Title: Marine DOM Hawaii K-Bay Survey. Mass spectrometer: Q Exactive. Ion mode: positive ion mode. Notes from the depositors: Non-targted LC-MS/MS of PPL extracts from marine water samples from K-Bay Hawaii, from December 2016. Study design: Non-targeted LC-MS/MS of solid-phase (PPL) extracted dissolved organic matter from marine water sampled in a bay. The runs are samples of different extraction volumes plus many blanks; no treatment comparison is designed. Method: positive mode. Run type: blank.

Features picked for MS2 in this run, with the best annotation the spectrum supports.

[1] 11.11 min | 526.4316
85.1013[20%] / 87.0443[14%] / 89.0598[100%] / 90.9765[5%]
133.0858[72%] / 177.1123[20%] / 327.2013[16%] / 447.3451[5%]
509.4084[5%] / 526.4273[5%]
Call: Likely formula C27H56O8 ([M+NH4]+, ion C27H60NO8+). Likely class: Organooxygen compounds.
Possible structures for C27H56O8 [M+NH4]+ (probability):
- 0.19 CCCCCCCCCCCCCOCCOCCOCCOCCOCCOCCOCCO
- 0.10 CCCCCCCCCCCC(C)OCCOCCOCCOCCOCCOCCOCCO (in silico)
- 0.71 not listed
Annotated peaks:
- 85.1013 C6H13+
- 87.0443 C4H7O2+
- 327.2013 C14H31O8+
- 509.4084 C27H57O8+ (loss of NH3)
- 526.4273 C27H60NO8+ (precursor)

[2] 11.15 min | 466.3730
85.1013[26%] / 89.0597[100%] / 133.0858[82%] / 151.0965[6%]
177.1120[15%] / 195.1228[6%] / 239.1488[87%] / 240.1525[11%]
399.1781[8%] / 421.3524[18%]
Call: Likely formula C24H48O7 ([M+NH4]+, ion C24H52NO7+). Likely class: Carboxylic acids and derivatives.
Annotated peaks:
- 85.1013 C6H13+
- 151.0965 C6H15O4+
- 195.1228 C8H19O5+
- 239.1488 C10H23O6+
- 421.3524 C23H49O6+ (loss of CH3NO)

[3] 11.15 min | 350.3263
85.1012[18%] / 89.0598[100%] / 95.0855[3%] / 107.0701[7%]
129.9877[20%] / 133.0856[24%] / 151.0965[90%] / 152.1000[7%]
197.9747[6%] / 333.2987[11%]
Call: Likely formula C19H40O4 ([M+NH4]+, ion C19H44NO4+). Likely class: Organooxygen compounds.
Possible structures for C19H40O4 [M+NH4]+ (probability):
- 0.50 2-[2-(2-tridecoxyethoxy)ethoxy]ethanol, CCCCCCCCCCCCCOCCOCCOCCO
- 0.09 2-[2-(2-tridecan-2-yloxyethoxy)ethoxy]ethanol, CCCCCCCCCCCC(C)OCCOCCOCCO
- 0.41 not listed
Annotated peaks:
- 85.1012 C6H13+
- 107.0701 C4H11O3+
- 151.0965 C6H15O4+
- 333.2987 C19H41O4+ (loss of NH3)

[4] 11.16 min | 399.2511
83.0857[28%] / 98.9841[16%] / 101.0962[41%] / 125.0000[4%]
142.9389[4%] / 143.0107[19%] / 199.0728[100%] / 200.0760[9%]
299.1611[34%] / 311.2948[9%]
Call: Formula C18H39O7P, ion [M+H]+. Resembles Tri(butoxyethyl)phosphate (CCCCOCCOP(=O)(OCCOCCCC)OCCOCCCC) but not peak for peak; possibly an isomer. Compound class: Organic acids and derivatives / Organic phosphoric acids and derivatives.
Annotated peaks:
- 83.0857 C6H11+
- 98.9841 H4O4P+
- 101.0962 C6H13O+
- 125.0000 C2H6O4P+
- 143.0107 C2H8O5P+
- 199.0728 C6H16O5P+
- 299.1611 C12H28O6P+

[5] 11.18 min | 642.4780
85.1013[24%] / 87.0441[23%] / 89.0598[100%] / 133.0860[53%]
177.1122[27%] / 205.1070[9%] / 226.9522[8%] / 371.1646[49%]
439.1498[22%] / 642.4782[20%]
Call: Likely formula C32H64O11 ([M+NH4]+, ion C32H68NO11+). Likely class: Carboxylic acids and derivatives.
Annotated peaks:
- 85.1013 C6H13+
- 87.0441 C4H7O2+
- 89.0598 C4H9O2+
- 133.0860 C6H13O3+
- 177.1122 C8H17O4+
- 205.1070 C9H17O5+
- 642.4782 C32H68NO11+ (precursor)

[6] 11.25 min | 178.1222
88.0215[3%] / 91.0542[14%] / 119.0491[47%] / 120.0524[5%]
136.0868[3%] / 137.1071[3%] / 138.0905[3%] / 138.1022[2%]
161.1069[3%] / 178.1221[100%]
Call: Composition C11H16NO+; not identified further.
Annotated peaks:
- 91.0542 C7H7+ (loss of C4H9NO)
- 119.0491 C8H7O+ (loss of C3H9N)
- 138.0905 C8H12NO+ (loss of C3H4)
- 178.1221 C11H16NO+ (precursor)

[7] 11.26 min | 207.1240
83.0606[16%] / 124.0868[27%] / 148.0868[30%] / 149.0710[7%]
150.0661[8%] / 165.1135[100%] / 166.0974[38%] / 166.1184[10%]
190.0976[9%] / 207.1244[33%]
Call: Composition C10H15N4O+; not identified further.
Annotated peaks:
- 83.0606 C4H7N2+
- 124.0868 C6H10N3+ (loss of C4H5NO)
- 148.0868 C8H10N3+ (loss of C2H5NO)
- 149.0710 C8H9N2O+ (loss of C2H6N2)
- 150.0661 C7H8N3O+ (loss of C3H7N)
- 165.1135 C8H13N4+ (loss of C2H2O)
- 166.0974 C8H12N3O+ (loss of C2H3N)
- 190.0976 C10H12N3O+ (loss of NH3)
- 207.1244 C10H15N4O+ (precursor)

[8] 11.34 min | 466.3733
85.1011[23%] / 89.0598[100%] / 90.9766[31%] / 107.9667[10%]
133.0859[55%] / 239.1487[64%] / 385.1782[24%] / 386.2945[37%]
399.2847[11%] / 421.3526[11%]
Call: Likely formula C24H48O7 ([M+NH4]+, ion C24H52NO7+).
Annotated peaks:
- 85.1011 C6H13+
- 239.1487 C10H23O6+
- 421.3526 C23H49O6+ (loss of CH3NO)

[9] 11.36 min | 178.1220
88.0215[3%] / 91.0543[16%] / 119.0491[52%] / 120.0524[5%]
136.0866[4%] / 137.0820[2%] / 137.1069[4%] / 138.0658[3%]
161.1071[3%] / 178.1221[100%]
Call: Composition C11H16NO+; not identified further.
Annotated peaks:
- 91.0543 C7H7+ (loss of C4H9NO)
- 119.0491 C8H7O+ (loss of C3H9N)
- 178.1221 C11H16NO+ (precursor)

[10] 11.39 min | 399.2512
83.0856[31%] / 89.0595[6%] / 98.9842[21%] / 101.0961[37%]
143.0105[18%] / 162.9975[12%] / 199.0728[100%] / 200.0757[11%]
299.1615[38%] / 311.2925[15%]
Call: Level 3: C18H39O7P | [M+H]+ | Tri(butoxyethyl)phosphate or isomer | C(CC)COCCOP(=O)(OCCOCCCC)OCCOCCCC. Compound class: Organic acids and derivatives > Organic phosphoric acids and derivatives.
Annotated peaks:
- 83.0856 C6H11+
- 98.9842 H4O4P+
- 101.0961 C6H13O+
- 143.0105 C2H8O5P+
- 199.0728 C6H16O5P+
- 299.1615 C12H28O6P+

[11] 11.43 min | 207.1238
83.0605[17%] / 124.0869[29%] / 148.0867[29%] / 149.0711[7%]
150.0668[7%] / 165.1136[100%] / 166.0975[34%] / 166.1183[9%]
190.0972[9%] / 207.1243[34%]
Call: Composition C10H15N4O+; not identified further.
Annotated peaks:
- 83.0605 C4H7N2+
- 124.0869 C6H10N3+ (loss of C4H5NO)
- 148.0867 C8H10N3+ (loss of C2H5NO)
- 149.0711 C8H9N2O+ (loss of C2H6N2)
- 150.0668 C7H8N3O+ (loss of C3H7N)
- 165.1136 C8H13N4+ (loss of C2H2O)
- 166.0975 C8H12N3O+ (loss of C2H3N)
- 190.0972 C10H12N3O+ (loss of NH3)
- 207.1243 C10H15N4O+ (precursor)

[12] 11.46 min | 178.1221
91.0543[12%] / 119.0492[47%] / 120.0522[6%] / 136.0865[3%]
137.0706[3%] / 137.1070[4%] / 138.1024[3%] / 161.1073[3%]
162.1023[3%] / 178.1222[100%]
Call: Composition C11H16NO+; not identified further.
Annotated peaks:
- 91.0543 C7H7+ (loss of C4H9NO)
- 119.0492 C8H7O+ (loss of C3H9N)
- 178.1222 C11H16NO+ (precursor)

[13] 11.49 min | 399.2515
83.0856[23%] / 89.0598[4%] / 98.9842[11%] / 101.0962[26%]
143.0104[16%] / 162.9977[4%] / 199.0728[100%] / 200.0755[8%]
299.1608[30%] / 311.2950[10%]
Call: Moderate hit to Tri(butoxyethyl)phosphate, CCCCOCCOP(=O)(OCCOCCCC)OCCOCCCC; C18H39O7P as [M+H]+. The formula is firmer than the structure. Class: Organic phosphoric acids and derivatives.
Annotated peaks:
- 83.0856 C6H11+
- 98.9842 H4O4P+
- 101.0962 C6H13O+
- 143.0104 C2H8O5P+
- 199.0728 C6H16O5P+
- 299.1608 C12H28O6P+

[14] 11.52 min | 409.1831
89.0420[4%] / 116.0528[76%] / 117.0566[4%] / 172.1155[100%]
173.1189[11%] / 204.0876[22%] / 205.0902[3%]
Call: No annotation.

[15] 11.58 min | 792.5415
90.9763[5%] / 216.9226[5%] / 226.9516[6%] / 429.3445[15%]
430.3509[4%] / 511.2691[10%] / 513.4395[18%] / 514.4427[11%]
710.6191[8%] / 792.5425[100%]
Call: Unassigned.

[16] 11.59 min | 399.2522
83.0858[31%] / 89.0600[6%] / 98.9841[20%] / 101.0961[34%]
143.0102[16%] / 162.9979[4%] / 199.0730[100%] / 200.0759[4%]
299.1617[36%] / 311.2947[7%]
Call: Formula C18H39O7P, ion [M+H]+. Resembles Tri(butoxyethyl)phosphate (CCCCOCCOP(=O)(OCCOCCCC)OCCOCCCC) but not peak for peak; possibly an isomer. Compound class: Organic acids and derivatives > Organic phosphoric acids and derivatives.
Annotated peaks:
- 83.0858 C6H11+
- 98.9841 H4O4P+
- 101.0961 C6H13O+
- 143.0102 C2H8O5P+
- 199.0730 C6H16O5P+
- 299.1617 C12H28O6P+

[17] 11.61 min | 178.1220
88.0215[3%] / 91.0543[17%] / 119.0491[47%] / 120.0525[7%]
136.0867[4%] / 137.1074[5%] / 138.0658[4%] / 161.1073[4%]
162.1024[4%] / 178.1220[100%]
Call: Composition C11H16NO+; not identified further.
Annotated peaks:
- 91.0543 C7H7+ (loss of C4H9NO)
- 119.0491 C8H7O+ (loss of C3H9N)
- 178.1220 C11H16NO+ (precursor)

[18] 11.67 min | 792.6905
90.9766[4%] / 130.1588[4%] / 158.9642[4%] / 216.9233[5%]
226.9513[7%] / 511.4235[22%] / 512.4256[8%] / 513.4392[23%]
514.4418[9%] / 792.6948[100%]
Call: Not annotated.

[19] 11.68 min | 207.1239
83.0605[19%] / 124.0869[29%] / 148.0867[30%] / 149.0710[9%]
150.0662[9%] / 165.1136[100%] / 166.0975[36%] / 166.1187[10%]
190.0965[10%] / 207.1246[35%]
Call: Composition C10H15N4O+; not identified further.
Annotated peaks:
- 83.0605 C4H7N2+
- 124.0869 C6H10N3+ (loss of C4H5NO)
- 148.0867 C8H10N3+ (loss of C2H5NO)
- 149.0710 C8H9N2O+ (loss of C2H6N2)
- 150.0662 C7H8N3O+ (loss of C3H7N)
- 165.1136 C8H13N4+ (loss of C2H2O)
- 166.0975 C8H12N3O+ (loss of C2H3N)
- 190.0965 C10H12N3O+ (loss of NH3)
- 207.1246 C10H15N4O+ (precursor)

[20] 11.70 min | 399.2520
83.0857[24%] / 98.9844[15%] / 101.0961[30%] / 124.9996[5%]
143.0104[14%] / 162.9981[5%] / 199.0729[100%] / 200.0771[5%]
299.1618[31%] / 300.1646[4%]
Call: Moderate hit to Tri(butoxyethyl)phosphate, C(C)CCOCCOP(=O)(OCCOCCCC)OCCOCCCC; C18H39O7P as [M+H]+. The formula is firmer than the structure. Class: Organic acids and derivatives / Organic phosphoric acids and derivatives.
Annotated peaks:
- 83.0857 C6H11+
- 98.9844 H4O4P+
- 101.0961 C6H13O+
- 124.9996 C2H6O4P+
- 143.0104 C2H8O5P+
- 199.0729 C6H16O5P+
- 299.1618 C12H28O6P+
